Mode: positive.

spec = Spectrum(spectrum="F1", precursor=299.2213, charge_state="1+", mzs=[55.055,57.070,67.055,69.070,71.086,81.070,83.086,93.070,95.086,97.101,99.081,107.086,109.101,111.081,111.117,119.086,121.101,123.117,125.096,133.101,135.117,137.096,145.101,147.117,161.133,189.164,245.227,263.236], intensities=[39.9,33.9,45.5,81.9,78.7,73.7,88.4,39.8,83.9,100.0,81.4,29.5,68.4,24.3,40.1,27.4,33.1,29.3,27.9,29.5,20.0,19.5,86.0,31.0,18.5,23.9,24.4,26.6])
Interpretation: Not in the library, but it fragments like FA 18:2;O offset by +1.9793 = +O -CH2. Formula C17H30O4, [M+H]+. Treat the relationship as a lead only. tR 278 s.

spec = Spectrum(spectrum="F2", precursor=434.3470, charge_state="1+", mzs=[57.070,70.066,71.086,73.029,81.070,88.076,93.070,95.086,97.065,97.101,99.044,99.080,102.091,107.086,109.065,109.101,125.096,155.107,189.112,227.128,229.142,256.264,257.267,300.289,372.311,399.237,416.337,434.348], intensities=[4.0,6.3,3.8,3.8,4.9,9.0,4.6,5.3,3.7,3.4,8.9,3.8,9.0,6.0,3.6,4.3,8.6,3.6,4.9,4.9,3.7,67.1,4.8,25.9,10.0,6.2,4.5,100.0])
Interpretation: Fragment formulas: 372.311 C21H42NO4+, 300.289 C18H38NO2+, 256.264 C16H34NO+, 102.091 C5H12NO+, 99.044 C5H7O2+, 88.076 C4H10NO+. Best formula C23H47NO6 as [M+H]+; not identified further. tR 277 s.

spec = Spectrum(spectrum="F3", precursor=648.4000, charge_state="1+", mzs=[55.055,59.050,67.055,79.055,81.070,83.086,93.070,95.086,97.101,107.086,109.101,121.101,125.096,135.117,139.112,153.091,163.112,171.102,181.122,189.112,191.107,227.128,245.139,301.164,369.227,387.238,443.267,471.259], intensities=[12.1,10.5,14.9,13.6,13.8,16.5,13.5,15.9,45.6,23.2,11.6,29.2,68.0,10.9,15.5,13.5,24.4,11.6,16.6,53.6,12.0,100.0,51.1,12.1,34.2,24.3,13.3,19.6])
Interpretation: C32H58NO12+; most likely C32H54O12 as [M+NH4]+. No structure assigned. (p = 0.94). tR 287 s.

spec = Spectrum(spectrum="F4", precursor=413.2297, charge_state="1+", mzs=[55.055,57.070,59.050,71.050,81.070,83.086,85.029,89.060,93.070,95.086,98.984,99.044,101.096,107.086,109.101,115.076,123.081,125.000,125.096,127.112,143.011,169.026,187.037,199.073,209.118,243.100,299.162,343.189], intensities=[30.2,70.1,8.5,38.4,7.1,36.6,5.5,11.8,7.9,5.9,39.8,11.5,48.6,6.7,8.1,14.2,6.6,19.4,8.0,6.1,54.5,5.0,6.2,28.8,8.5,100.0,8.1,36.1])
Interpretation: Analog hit: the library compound | CCCCOCCOP(=O)(OCCOCCCC)OCCOCCC(C)O | [M+H]+ | delta -2.0157 | -H2. That gives C18H37O8P ([M+H]+). The link is tentative. tR 280 s.

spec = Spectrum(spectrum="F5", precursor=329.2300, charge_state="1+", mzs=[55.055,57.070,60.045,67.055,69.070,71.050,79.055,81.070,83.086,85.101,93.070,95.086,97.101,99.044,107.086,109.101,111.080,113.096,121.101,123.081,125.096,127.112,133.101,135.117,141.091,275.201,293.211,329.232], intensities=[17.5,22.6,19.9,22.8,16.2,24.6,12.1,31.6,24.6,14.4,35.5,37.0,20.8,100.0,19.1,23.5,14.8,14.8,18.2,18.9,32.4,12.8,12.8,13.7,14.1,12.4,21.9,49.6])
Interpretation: C16H34NaO5+; most likely C16H34O5 as [M+Na]+. No structure assigned. Another ion of the same compound would help confirm this. (p = 0.92). tR 286 s.

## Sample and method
Sample origin: Homo sapiens
Acquired on: Q Exactive
Method: C18 positive ESI, Q Exactive
Clinical group: healthy
Extract: ethanol-water (9:1)
Material: vagina
Dataset: Amerindians UrbanizationGradient
Keywords: feces, urine, skin, urban
MassIVE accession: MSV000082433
